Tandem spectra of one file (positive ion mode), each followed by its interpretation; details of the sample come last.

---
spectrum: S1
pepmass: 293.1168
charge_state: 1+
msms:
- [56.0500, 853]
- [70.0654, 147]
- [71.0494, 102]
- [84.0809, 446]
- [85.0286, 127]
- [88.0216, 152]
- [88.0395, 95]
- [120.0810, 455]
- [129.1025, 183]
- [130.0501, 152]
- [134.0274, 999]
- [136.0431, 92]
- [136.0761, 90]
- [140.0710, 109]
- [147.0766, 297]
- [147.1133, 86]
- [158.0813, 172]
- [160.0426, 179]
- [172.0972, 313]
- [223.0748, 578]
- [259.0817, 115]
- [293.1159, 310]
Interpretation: Likely formula C11H20N2O5S ([M+H]+, ion C11H21N2O5S+). Estimated probability 0.98. Eluted at 0.5 min.
Candidates for C11H20N2O5S [M+H]+, with the chance of each: CCCC(=O)NC(CCSCC(N)C(=O)O)C(=O)O (in silico): 0.22 | not listed: 0.78

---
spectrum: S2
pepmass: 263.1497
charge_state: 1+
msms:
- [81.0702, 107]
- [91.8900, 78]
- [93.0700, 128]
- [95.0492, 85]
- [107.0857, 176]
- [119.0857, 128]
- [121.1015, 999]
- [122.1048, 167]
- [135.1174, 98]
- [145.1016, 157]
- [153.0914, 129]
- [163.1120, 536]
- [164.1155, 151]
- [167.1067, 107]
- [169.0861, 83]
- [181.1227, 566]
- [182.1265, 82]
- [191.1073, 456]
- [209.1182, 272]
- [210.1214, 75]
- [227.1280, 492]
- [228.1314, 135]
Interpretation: Fragments: 181.1227 C11H17O2+, 163.1120 C11H15O+, 121.1015 C9H13+. Likely formula C12H22O6 ([M+H]+, ion C12H23O6+). Estimated probability 0.97. Eluted at 2.6 min.

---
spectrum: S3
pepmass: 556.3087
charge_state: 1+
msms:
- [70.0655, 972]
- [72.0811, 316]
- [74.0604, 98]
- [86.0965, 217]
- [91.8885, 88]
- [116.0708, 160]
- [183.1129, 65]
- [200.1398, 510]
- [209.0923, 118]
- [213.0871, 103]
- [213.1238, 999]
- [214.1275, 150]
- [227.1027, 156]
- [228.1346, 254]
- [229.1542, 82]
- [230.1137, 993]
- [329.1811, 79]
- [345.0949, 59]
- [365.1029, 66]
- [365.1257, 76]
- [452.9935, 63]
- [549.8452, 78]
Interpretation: Likely formula C24H41N7O8 ([M+H]+, ion C24H42N7O8+). Estimated probability 0.96. Eluted at 2.2 min.

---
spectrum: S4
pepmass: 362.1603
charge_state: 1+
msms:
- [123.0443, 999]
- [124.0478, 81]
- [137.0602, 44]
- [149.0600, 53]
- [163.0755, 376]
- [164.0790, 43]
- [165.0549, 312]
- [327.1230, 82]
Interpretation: Peaks explained: 327.1230 C19H19O5+, 165.0549 C9H9O3+, 163.0755 C10H11O2+, 149.0600 C9H9O2+, 137.0602 C8H9O2+, 123.0443 C7H7O2+. Ion formula C19H24NO6+; adduct and structure open. Estimated probability 1.00. Eluted at 3.2 min.

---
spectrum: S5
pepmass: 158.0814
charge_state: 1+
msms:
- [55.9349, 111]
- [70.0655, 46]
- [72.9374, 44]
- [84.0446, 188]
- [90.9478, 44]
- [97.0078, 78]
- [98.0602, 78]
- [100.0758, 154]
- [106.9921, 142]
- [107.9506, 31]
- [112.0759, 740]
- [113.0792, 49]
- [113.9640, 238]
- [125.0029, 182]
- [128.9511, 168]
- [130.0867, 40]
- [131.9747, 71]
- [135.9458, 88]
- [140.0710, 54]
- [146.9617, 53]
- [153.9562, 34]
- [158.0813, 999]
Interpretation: Main product ions: 112.0759 C6H10NO+, 100.0758 C5H10NO+, 98.0602 C5H8NO+, 84.0446 C4H6NO+. Likely formula C7H11NO3 ([M+H]+, ion C7H12NO3+). Estimated probability 0.93. Eluted at 0.5 min.

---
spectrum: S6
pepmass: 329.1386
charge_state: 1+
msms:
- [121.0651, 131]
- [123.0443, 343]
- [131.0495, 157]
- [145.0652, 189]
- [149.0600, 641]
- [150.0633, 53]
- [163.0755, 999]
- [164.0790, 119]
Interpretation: Ion formula C19H21O5+; adduct and structure open. Estimated probability 1.00. Eluted at 3.0 min.
Candidates, with the chance of each: 1,7-bis(3,4-dihydroxyphenyl)-6-hydroxyheptan-3-one, O=C(CCc1ccc(O)c(O)c1)CCC(O)Cc1ccc(O)c(O)c1 as [M+H-H2O]+: 0.29 | Hirsutanonol, O=C(CCc1ccc(O)c(O)c1)CC(O)CCc1ccc(O)c(O)c1 as [M+H-H2O]+: 0.10 | hirsutanone, O=C(C=CCCc1ccc(O)c(O)c1)CCc1ccc(O)c(O)c1 as [M+H]+: 0.05 | not listed: 0.56

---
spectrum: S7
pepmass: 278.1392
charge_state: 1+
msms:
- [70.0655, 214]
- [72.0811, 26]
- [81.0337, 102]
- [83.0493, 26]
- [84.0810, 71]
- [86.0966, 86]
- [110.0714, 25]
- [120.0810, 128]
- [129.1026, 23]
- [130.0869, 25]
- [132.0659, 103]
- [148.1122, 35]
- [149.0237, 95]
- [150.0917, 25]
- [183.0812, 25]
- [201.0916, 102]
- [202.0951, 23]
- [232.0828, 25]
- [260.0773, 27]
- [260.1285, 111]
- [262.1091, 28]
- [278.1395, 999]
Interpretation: Assigned ions: 260.1285 C15H18NO3+, 120.0810 C8H10N+, 70.0655 C4H8N+. Likely formula C15H19NO4 ([M+H]+, ion C15H20NO4+). Estimated probability 0.74. Eluted at 0.5 min.

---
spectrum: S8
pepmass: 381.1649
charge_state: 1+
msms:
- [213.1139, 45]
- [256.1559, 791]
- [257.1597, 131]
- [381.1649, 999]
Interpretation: Level 2: Upadacitinib | C17H19F3N6O | [M+H]+ | N(CC(F)(F)F)C(=O)N1CC(CC)C(c2cnc3cnc4[nH]ccc4n23)C1. Eluted at 2.8 min.

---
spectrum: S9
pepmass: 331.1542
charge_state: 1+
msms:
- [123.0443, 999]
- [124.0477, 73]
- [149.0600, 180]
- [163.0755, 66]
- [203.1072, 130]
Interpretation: Likely formula C19H22O5 ([M+H]+, ion C19H23O5+). Estimated probability 0.83. Eluted at 2.9 min.

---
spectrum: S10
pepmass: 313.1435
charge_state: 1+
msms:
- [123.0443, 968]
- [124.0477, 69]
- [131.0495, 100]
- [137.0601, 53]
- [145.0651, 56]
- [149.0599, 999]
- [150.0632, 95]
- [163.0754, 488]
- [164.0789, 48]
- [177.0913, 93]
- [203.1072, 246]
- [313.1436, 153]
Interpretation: Ion formula C19H21O4+; adduct and structure open. Estimated probability 1.00. Eluted at 2.9 min.

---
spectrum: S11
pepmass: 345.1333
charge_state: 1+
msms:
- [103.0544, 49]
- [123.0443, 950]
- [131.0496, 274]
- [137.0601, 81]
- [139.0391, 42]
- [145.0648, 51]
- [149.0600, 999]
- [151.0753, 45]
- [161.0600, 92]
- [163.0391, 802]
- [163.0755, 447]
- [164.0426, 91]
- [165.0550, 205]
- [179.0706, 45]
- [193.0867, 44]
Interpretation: Ion formula C19H21O6+; adduct and structure open. Class: Diarylheptanoids. Estimated probability 1.00. Eluted at 3.1 min.

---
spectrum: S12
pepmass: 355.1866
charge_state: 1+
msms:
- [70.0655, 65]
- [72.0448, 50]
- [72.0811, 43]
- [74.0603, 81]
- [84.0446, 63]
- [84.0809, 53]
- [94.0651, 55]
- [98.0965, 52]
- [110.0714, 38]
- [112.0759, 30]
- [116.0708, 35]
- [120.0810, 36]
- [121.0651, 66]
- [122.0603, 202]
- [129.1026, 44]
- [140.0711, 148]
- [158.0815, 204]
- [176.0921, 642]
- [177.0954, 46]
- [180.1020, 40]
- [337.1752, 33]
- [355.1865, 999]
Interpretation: Peaks explained: 176.0921 C7H14NO4+, 158.0815 C7H12NO3+, 122.0603 C7H8NO+. Likely formula C17H26N2O6 ([M+H]+, ion C17H27N2O6+). Estimated probability 0.97. Eluted at 0.5 min.

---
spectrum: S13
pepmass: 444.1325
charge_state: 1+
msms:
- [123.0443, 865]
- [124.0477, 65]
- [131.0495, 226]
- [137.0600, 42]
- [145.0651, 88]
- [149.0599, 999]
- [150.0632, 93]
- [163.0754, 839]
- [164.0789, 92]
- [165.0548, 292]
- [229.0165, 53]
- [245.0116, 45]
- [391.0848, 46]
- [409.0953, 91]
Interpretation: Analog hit: 1,7-bis(3,4-dihydroxyphenyl)-6-hydroxyheptan-3-one | O=C(CCc1ccc(O)c(O)c1)CCC(O)Cc1ccc(O)c(O)c1 | [M+NH4]+ | delta +79.9568 | +O3S. That gives C19H22O9S ([M+NH4]+). The scaffold is a hypothesis. Eluted at 2.9 min.

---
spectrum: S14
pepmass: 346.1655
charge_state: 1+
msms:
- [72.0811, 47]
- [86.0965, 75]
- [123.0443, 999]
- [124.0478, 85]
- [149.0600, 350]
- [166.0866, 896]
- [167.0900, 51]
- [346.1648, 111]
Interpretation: Ion formula C19H24NO5+; adduct and structure open. Estimated probability 0.99. Eluted at 2.3 min.

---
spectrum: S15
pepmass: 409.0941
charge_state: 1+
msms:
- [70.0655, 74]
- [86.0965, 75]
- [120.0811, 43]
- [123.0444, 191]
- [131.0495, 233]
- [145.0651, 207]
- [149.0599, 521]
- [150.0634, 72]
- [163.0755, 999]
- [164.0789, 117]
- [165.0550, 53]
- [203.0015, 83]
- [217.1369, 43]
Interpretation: Ion formula C19H21O8S+; adduct and structure open. Class: Diarylheptanoids. Estimated probability 0.95. Eluted at 3.0 min.

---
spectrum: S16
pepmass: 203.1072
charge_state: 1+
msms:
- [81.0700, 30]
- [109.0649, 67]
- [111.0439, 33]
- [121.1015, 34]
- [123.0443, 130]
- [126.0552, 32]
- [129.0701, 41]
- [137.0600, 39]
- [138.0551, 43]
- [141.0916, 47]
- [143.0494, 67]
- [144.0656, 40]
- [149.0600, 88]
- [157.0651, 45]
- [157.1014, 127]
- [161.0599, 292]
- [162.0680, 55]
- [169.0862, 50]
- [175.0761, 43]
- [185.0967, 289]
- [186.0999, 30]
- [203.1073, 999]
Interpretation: Ion formula C13H15O2+; adduct and structure open. Estimated probability 0.99. Eluted at 2.9 min.

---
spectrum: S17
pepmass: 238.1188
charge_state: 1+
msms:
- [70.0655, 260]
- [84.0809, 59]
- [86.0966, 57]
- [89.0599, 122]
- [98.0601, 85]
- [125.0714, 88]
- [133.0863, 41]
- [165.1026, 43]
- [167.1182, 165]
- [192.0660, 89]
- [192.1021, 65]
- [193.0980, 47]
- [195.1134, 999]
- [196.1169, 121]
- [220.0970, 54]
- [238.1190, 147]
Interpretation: Ion formula C11H16N3O3+; adduct and structure open. Estimated probability 0.91. Eluted at 0.5 min.

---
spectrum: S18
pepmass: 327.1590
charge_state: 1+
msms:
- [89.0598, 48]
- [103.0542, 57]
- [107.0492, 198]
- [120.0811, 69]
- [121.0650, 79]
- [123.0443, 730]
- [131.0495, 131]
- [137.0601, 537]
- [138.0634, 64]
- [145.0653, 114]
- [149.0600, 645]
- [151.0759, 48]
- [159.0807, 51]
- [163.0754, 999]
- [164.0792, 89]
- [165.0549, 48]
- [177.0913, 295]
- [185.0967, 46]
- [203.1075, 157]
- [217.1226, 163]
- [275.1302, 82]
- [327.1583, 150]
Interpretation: Ion formula C20H23O4+; adduct and structure open. Estimated probability 1.00. Eluted at 3.2 min.

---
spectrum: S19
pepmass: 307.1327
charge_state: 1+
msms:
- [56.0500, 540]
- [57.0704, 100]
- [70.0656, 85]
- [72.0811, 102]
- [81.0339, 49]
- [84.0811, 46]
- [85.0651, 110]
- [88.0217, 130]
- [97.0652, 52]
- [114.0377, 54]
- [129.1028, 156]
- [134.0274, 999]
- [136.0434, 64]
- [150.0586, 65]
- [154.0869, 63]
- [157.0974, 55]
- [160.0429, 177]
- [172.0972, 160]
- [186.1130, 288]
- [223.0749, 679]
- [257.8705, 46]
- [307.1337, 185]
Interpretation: Level 3: C12H22N2O5S | [M+H]+ | CCCCC(=O)NC(CCSCC(N)C(=O)O)C(=O)O or isomer. Eluted at 0.9 min.

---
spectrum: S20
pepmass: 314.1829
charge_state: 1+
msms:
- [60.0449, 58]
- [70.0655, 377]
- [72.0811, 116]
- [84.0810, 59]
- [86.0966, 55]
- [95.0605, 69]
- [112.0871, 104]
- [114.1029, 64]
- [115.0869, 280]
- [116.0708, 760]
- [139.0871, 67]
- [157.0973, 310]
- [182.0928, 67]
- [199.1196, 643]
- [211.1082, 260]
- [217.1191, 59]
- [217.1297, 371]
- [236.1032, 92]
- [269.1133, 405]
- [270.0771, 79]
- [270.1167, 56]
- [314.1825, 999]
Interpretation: Likely formula C13H23N5O4 ([M+H]+, ion C13H24N5O4+). Class: Polypeptides. Estimated probability 0.96. Eluted at 0.4 min.
Candidates for C13H23N5O4 [M+H]+, with the chance of each: CC(=O)NC(CCCNC(=N)N)C(=O)N1CCCC1C(=O)O (in silico): 0.21 | not listed: 0.79

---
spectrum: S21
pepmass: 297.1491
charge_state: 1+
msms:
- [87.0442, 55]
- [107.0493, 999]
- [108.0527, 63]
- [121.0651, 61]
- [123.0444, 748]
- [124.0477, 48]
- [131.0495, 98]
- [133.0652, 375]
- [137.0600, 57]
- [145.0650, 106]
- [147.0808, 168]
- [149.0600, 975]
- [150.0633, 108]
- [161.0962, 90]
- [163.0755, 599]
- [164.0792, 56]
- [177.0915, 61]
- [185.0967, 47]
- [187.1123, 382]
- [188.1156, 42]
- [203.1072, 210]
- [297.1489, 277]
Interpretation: Fragments: 149.0600 C9H9O2+, 123.0444 C7H7O2+, 107.0493 C7H7O+. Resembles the [M+H-H2O]+ spectrum of Knemolic acid C (O=C(O)c1c(O)cccc1CCCCCCc1ccccc1, m/z 281.1536); the precursor differs by +O. Ion formula C19H21O3+. Treat the relationship as a lead only. Eluted at 3.1 min.

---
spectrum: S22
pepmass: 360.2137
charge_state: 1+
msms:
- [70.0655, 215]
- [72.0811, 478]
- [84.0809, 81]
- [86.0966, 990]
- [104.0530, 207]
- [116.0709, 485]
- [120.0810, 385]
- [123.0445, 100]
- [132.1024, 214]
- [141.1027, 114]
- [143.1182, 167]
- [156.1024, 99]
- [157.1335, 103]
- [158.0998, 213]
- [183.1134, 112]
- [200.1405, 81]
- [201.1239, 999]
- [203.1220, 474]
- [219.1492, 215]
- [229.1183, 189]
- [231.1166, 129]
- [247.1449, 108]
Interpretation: Assigned ions: 201.1239 C9H17N2O3+, 116.0709 C5H10NO2+, 86.0966 C5H12N+. Likely formula C16H29N3O6 ([M+H]+, ion C16H30N3O6+). Estimated probability 0.93. Eluted at 2.6 min.

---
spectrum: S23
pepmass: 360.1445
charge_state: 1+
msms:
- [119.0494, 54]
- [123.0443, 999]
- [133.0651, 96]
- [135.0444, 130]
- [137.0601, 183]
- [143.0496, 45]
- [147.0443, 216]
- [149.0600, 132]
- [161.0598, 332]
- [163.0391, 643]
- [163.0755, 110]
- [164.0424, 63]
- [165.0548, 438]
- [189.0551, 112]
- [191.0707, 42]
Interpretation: Ion formula C19H22NO6+; adduct and structure open. Estimated probability 1.00. Eluted at 3.0 min.

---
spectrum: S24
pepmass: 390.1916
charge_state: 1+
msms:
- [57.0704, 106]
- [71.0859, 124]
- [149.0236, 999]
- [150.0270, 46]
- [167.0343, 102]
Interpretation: Best ion formula, uncertain: C21H28NO6+. Estimated probability 0.85. Eluted at 3.2 min.

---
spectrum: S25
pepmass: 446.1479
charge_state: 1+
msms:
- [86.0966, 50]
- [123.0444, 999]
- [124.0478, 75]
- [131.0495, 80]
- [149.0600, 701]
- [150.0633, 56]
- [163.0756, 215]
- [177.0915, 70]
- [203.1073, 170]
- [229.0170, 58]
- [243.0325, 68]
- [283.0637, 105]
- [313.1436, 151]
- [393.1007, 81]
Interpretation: Peaks explained: 149.0600 C9H9O2+, 123.0444 C7H7O2+. Best formula C21H24N3O6P as [M+H]+; not identified further. Eluted at 2.8 min.

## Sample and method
Organism or sample type: Homo sapiens
Instrument: Q Exactive
Preparation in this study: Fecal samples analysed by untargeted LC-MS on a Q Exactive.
Material: feces
Clinical group: inflammatory bowel disease
Study: IBD Stool Samples Metabolomics
